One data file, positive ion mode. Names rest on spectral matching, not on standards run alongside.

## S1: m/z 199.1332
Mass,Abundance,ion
67.0915,512,
107.0856,961,C8H11+ (loss of C3H8O3)
109.1013,671,C8H13+ (loss of C3H6O3)
111.0442,2242,C6H7O2+ (loss of C5H12O)
125.8493,612,
127.0558,778,
135.1168,3467,C10H15+ (loss of CH2O2 + H2O)
140.8844,562,
142.9137,611,
145.0508,616,
145.1012,3708,C11H13+ (loss of 3 H2O)
153.1270,1821,C10H17O+ (loss of CH2O2)
158.0026,2003,
162.1480,642,
163.1118,10000,C11H15O+ (loss of 2 H2O)
181.1217,1151,C11H17O2+ (loss of H2O)
190.9710,611,
191.8983,604,
ID: C11H19O3+; most likely C11H18O3 as [M+H]+. No structure assigned. Confidence 0.94. RT 6.5 min.
Ranked candidates for C11H18O3 [M+H]+: CC1=C(CCCCC(C)O)COC1=O (in silico) (12%); 4-[(1S)-1-hydroxyhexyl]-3-methylideneoxolan-2-one, C=C1C(=O)OCC1C(O)CCCCC (4%); Alkyldihydropyrone A, CC1=C(O)CC(CCC(C)C)OC1=O (3%); other (81%)

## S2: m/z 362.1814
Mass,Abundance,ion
155.0702,10000,C8H11O3+
173.0807,552,C8H13O4+
204.9903,343,
204.9998,956,
205.0144,262,
205.0172,267,
241.1068,1919,C12H17O5+
259.1172,5342,C12H19O6+
284.0666,526,
ID: C16H28NO8+; most likely C16H24O8 as [M+NH4]+. No structure assigned. Confidence 0.97. RT 6.3 min.
Ranked candidates for C16H24O8 [M+NH4]+: CC1CC(=O)OC(C)CC(=O)OC(C)CC(=O)OC(C)CC(=O)O1 (45%); other (55%)

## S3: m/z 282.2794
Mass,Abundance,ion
95.0856,359,
109.1014,311,
121.1011,356,
128.1069,201,
135.1170,652,C10H15+
137.1328,271,
149.1325,1101,C11H17+
151.1477,256,
156.1379,232,
163.1480,980,
165.1640,378,
177.1640,829,
184.1699,306,
191.1795,500,
195.1745,285,
198.1848,245,
204.9862,948,
212.2008,223,
226.2167,299,
247.2418,10000,C18H31+ (loss of H2O + NH3)
282.2787,1061,precursor
ID: Ion formula C18H36NO+; adduct and structure open. Likely class: Fatty Acyls. Confidence 1.00. RT 23.2 min.

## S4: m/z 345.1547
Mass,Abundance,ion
88.9438,363,
90.9006,392,
115.9861,343,
142.1255,349,
153.8192,319,
153.9122,343,
154.0582,384,
155.0702,10000,C8H11O3+
155.8814,333,
162.0063,331,
173.0811,465,C8H13O4+
195.0186,364,
195.0875,600,
199.8088,402,
204.8981,414,
204.9895,790,
204.9983,2234,C6H5O8+
205.0155,620,
241.1068,1544,C12H17O5+
244.0182,360,
258.7579,416,
259.1172,6084,C12H19O6+ (loss of C4H6O2)
263.8774,332,
274.2504,477,
284.0663,1342,
309.8645,350,
327.7326,395,
ID: Ion formula C16H25O8+; adduct and structure open. Confidence 0.98. RT 6.2 min.

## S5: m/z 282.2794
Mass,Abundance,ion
95.0857,319,
109.1015,226,
121.1015,370,
128.1074,222,
135.1168,608,C10H15+
149.1324,1180,C11H17+
151.1479,298,
153.1275,251,
163.1481,855,
165.1639,223,
170.1538,217,
177.1638,734,
184.1695,207,
191.1794,585,
198.1841,232,
204.9882,754,
212.2003,325,
226.2163,260,
247.2417,10000,C18H31+ (loss of H2O + NH3)
282.2789,1133,precursor
ID: Ion formula C18H36NO+; adduct and structure open. Likely class: Fatty Acyls. Confidence 1.00. RT 23.4 min.

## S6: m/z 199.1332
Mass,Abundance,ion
71.0165,530,
83.8797,457,
85.9198,490,
94.1329,502,
100.1137,504,
107.0857,887,C8H11+ (loss of C3H8O3)
108.9926,537,
111.0441,2776,C6H7O2+ (loss of C5H12O)
123.0183,536,
125.0599,972,C7H9O2+ (loss of C4H10O)
135.1169,3662,C10H15+ (loss of CH2O2 + H2O)
138.8743,523,
145.1012,4136,C11H13+ (loss of 3 H2O)
153.1274,2771,C10H17O+ (loss of CH2O2)
158.0033,1227,
163.1117,10000,C11H15O+ (loss of 2 H2O)
178.8352,523,
178.9177,538,
181.1220,1904,C11H17O2+ (loss of H2O)
ID: Ion formula C11H19O3+; adduct and structure open. Confidence 1.00. RT 6.3 min.

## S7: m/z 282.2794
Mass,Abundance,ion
95.0856,394,
109.1013,256,
121.1014,330,
123.1173,240,
135.1170,598,C10H15+
149.1325,1107,C11H17+
151.1480,290,
163.1482,919,
165.1640,244,
170.1539,224,
177.1637,864,
191.1796,604,
198.1848,286,
204.9878,647,
212.2006,246,
226.2162,312,
247.2418,10000,C18H31+ (loss of H2O + NH3)
282.2789,1173,precursor
ID: Ion formula C18H36NO+; adduct and structure open. Likely class: Fatty Acyls. Confidence 1.00. RT 23.3 min.

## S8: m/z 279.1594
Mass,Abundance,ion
87.0565,410,
101.9050,382,
149.0233,10000,C8H5O3+
162.8712,381,
196.0053,375,
204.9048,491,
204.9893,3044,
205.0742,443,
217.8958,439,
223.0959,541,C12H15O4+ (loss of C4H8)
262.1651,349,
ID: C16H23O4+; most likely C16H22O4 as [M+H]+. No structure assigned. Likely class: Benzene and substituted derivatives. Confidence 0.95. RT 15.8 min.
Ranked candidates for C16H22O4 [M+H]+: Diisobutyl phthalate, CC(C)COC(=O)c1ccccc1C(=O)OCC(C)C (18%); Dibutyl phthalate, CCCCOC(=O)c1ccccc1C(=O)OCCCC (4%); Octyl hydrogen phthalate, CCCCCCCCOC(=O)c1ccccc1C(=O)O (4%); other (74%)

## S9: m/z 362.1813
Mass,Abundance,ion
155.0702,10000,C8H11O3+
170.8535,335,
173.0810,641,C8H13O4+
182.1503,448,
194.1516,343,
195.0883,700,
204.9962,2416,
205.9744,346,
211.8323,365,
213.9793,300,
220.1621,385,
241.1068,1888,C12H17O5+
249.8781,524,
259.1172,5649,C12H19O6+
261.1688,341,
274.2432,456,
284.0663,1127,
284.1629,328,
285.7036,349,
298.1115,372,
303.1917,311,
313.7996,392,
321.9596,309,
360.3912,348,
ID: C16H28NO8+; most likely C16H24O8 as [M+NH4]+. No structure assigned. Confidence 0.96. RT 6.1 min.
Ranked candidates for C16H24O8 [M+NH4]+: CC1CC(=O)OC(C)CC(=O)OC(C)CC(=O)OC(C)CC(=O)O1 (45%); other (55%)

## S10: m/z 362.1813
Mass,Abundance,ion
99.0616,203,
115.0221,205,
125.8578,249,
137.0207,217,
144.1104,249,
152.9504,214,
155.0702,10000,C8H11O3+
155.8687,238,
160.8864,221,
173.0808,587,C8H13O4+
182.0970,290,
204.9944,1890,
205.0808,368,
206.1724,226,
213.2119,223,
217.0756,228,
241.1064,1990,C12H17O5+
259.1173,5859,C12H19O6+
274.2614,363,
279.9182,255,
283.8900,233,
284.0652,933,
302.3732,287,
307.3747,219,
326.7844,235,
ID: C16H28NO8+; most likely C16H24O8 as [M+NH4]+. No structure assigned. Confidence 0.97. RT 6.3 min.
Ranked candidates for C16H24O8 [M+NH4]+: CC1CC(=O)OC(C)CC(=O)OC(C)CC(=O)OC(C)CC(=O)O1 (45%); other (55%)

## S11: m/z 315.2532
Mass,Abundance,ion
121.1014,246,C9H13+
139.1119,741,C9H15O+
149.0961,262,C10H13O+
185.1172,3315,C10H17O3+
203.1278,4944,C10H19O4+
204.9033,204,
204.9891,1112,
205.0735,268,
249.8838,206,
259.1901,10000,C14H27O4+ (loss of C4H8)
284.0665,556,
ID: Dibutyl sebacate, C18H34O4, [M+H]+, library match (level 2). SMILES CCCCOC(=O)CCCCCCCCC(=O)OCCCC Regioisomers cannot be ruled out by MS2. Compound class: Fatty Acyls. RT 23.3 min.

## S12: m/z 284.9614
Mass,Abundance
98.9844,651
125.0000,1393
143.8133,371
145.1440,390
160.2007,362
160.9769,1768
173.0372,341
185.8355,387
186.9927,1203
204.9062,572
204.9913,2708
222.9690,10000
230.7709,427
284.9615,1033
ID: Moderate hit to Tris(2-chloroethyl) phosphate, O(CCCl)P(=O)(OCCCl)OCCCl; C6H12Cl3O4P as [M+H]+. The formula is firmer than the structure. Belongs to Organic acids and derivatives / Organic phosphoric acids and derivatives. RT 5.8 min.

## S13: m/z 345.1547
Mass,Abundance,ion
87.9442,618,
105.1350,619,
105.8634,734,
124.0652,558,
143.8171,927,
155.0702,10000,C8H11O3+
165.2006,717,
172.0285,584,
204.9825,816,
204.9930,2405,
205.0018,3938,
205.0223,943,
226.2850,632,
241.1071,869,C12H17O5+
244.1399,721,
249.8977,660,
250.8592,644,
255.0752,632,
259.1176,6011,C12H19O6+ (loss of C4H6O2)
284.0668,3062,
305.7778,626,
311.1353,700,
323.2680,668,
339.7751,729,
ID: Ion formula C16H25O8+; adduct and structure open. This ion alone may not settle the call. Confidence 0.95. RT 6.3 min.

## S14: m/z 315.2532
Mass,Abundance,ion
139.1119,583,C9H15O+
185.1173,3252,C10H17O3+
203.1277,4355,C10H19O4+
204.9005,257,
204.9850,1246,
258.1567,201,
259.1900,10000,C14H27O4+ (loss of C4H8)
284.0663,608,
302.3569,217,
ID: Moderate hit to Dibutyl sebacate, O=C(CCCCCCCCC(=O)OCCCC)OCCCC; C18H34O4 as [M+H]+. The formula is firmer than the structure. (Lipids and lipid-like molecules > Fatty Acyls). RT 23.3 min.

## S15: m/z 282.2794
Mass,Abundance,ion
80.9373,555,
88.9876,543,
109.8676,488,
114.0912,555,C6H12NO+
116.1173,509,
119.9890,440,
126.1639,525,
135.1171,522,C10H15+
135.9755,473,
138.1259,506,
145.1238,444,
149.1330,1181,C11H17+
163.1484,688,
165.9067,453,
177.1638,722,
178.9062,517,
198.1845,492,C12H24NO+ (loss of C6H12)
200.0755,525,
202.0835,449,
204.9842,4055,
226.2206,462,
244.8336,508,
247.2427,10000,C18H31+ (loss of H2O + NH3)
249.8929,620,
252.3075,549,
258.1192,505,
265.2496,681,
282.2798,1456,precursor
ID: Ion formula C18H36NO+; adduct and structure open. Confidence 0.99. RT 23.5 min.

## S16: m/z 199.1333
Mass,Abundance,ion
60.0692,541,
62.9645,560,
67.1008,585,
78.0185,556,
95.0858,622,C7H11+
96.0473,570,
107.0856,713,C8H11+ (loss of C3H8O3)
111.0442,2939,C6H7O2+ (loss of C5H12O)
118.9175,500,
135.1170,3203,C10H15+ (loss of CH2O2 + H2O)
145.1010,3447,C11H13+ (loss of 3 H2O)
153.1273,1694,C10H17O+ (loss of CH2O2)
158.0024,1467,
163.1118,10000,C11H15O+ (loss of 2 H2O)
168.8433,593,
168.8469,556,
181.1227,1432,C11H17O2+ (loss of H2O)
ID: Ion formula C11H19O3+; adduct and structure open. Confidence 1.00. RT 6.3 min.

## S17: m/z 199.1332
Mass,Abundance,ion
50.0239,368,
51.0641,475,
58.9727,349,
75.8878,378,
88.0871,367,
91.0525,438,
107.0856,498,C8H11+ (loss of C3H8O3)
111.0441,2974,C6H7O2+ (loss of C5H12O)
125.0599,1047,C7H9O2+ (loss of C4H10O)
134.8725,411,
135.1169,4475,C10H15+ (loss of CH2O2 + H2O)
137.1326,585,C10H17+ (loss of CH2O3)
139.0753,537,C8H11O2+ (loss of C3H8O)
145.1012,3865,C11H13+ (loss of 3 H2O)
153.1273,1808,C10H17O+ (loss of CH2O2)
158.0027,950,
163.1117,10000,C11H15O+ (loss of 2 H2O)
181.1221,1726,C11H17O2+ (loss of H2O)
199.1335,462,precursor
ID: Ion formula C11H19O3+; adduct and structure open. Confidence 1.00. RT 6.4 min.

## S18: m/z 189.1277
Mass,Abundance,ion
54.0406,392,
69.9792,392,
81.0147,406,
81.0163,345,
92.9964,497,
94.0553,378,
117.0271,482,
119.0860,505,C9H11+ (loss of C4H6O)
143.8134,474,
145.1011,1780,C11H13+ (loss of C2H4O)
145.9526,405,
146.9424,513,
147.0807,543,C10H11O+ (loss of C3H6)
147.1168,4919,C11H15+ (loss of C2H2O)
154.0372,470,
156.0934,1500,C12H12+•
159.1165,1851,C12H15+ (loss of CH2O)
165.0179,398,
171.1169,1271,C13H15+ (loss of H2O)
189.1274,10000,precursor
ID: Ion formula C13H17O+; adduct and structure open. Confidence 0.99. RT 4.9 min.

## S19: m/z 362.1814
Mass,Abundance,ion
97.8587,237,
127.1264,243,
133.9543,266,
155.0702,10000,C8H11O3+
173.0809,608,C8H13O4+
187.2398,285,
195.0866,349,
204.9128,381,
204.9972,1770,C6H5O8+
205.0174,225,
205.0826,381,
209.9842,224,
215.1186,244,
240.9806,221,
241.1067,1921,C12H17O5+
259.1172,6011,C12H19O6+
284.0664,699,
344.3540,215,
ID: C16H28NO8+; most likely C16H24O8 as [M+NH4]+. No structure assigned. Confidence 0.98. RT 6.2 min.
Ranked candidates for C16H24O8 [M+NH4]+: CC1CC(=O)OC(C)CC(=O)OC(C)CC(=O)OC(C)CC(=O)O1 (45%); other (55%)

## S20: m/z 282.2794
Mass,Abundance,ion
95.0859,287,
102.1147,230,
109.1014,363,
114.0917,202,
121.1013,263,
123.1174,210,
135.1169,631,C10H15+
137.1321,266,
149.1323,887,C11H17+
151.1485,337,
163.1482,574,
165.1644,318,
170.1536,211,
177.1633,711,
191.1794,640,
204.8968,312,
204.9826,1342,
212.2001,241,
226.2160,377,
247.2418,10000,C18H31+ (loss of H2O + NH3)
250.8396,231,
257.0886,247,
274.2589,201,
282.2791,1008,precursor
ID: Ion formula C18H36NO+; adduct and structure open. Confidence 1.00. RT 23.4 min.

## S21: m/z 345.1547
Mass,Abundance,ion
86.9913,280,
91.1123,310,
91.9509,265,
99.9713,236,
121.0936,215,
137.0287,311,
154.9070,300,
154.9463,213,
155.0703,10000,C8H11O3+
173.0808,526,C8H13O4+
174.2198,239,
195.0882,409,
204.9160,337,
205.0010,1921,
209.9692,254,
241.1068,1216,C12H17O5+
259.1174,4966,C12H19O6+ (loss of C4H6O2)
284.0657,929,
307.3435,226,
307.8126,276,
327.3109,276,
329.8404,234,
ID: Ion formula C16H25O8+; adduct and structure open. This ion alone may not settle the call. Confidence 0.95. RT 6.3 min.

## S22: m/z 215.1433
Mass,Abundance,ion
56.0387,441,
57.0519,514,
71.0167,471,
79.0620,410,
105.0705,387,C8H9+
112.9804,470,
118.1232,456,
119.0859,1407,C9H11+ (loss of C6H8O)
143.8165,515,
145.1012,2476,C11H13+ (loss of C4H6O)
155.0854,1584,C12H11+ (loss of C3H8O)
157.1012,2042,C12H13+ (loss of C3H6O)
159.0805,3030,C11H11O+ (loss of C4H8)
159.1164,661,C12H15+ (loss of C3H4O)
169.1008,1938,C13H13+ (loss of C2H6O)
170.7877,449,
171.1164,1143,C13H15+ (loss of C2H4O)
173.0962,2207,C12H13O+ (loss of C3H6)
173.1322,2109,C13H17+ (loss of C2H2O)
182.1089,4382,C14H14+•
185.1327,653,C14H17+ (loss of CH2O)
187.1479,2490,C14H19+ (loss of CO)
191.8473,460,
197.1324,2384,C15H17+ (loss of H2O)
204.9136,870,
204.9987,3213,
205.0839,539,
215.1427,10000,precursor
ID: Ion formula C15H19O+; adduct and structure open. Confidence 1.00. RT 6.5 min.

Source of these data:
Source: Chrysotila carterae
MS platform: LTQ Orbitrap
Preparation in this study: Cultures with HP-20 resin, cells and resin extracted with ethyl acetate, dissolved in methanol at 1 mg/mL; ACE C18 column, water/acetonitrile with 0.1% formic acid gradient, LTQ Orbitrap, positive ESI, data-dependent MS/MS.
Strain: CCAP 961-2
Extract: ethyl acetate
Material: microalgal culture extract
Study: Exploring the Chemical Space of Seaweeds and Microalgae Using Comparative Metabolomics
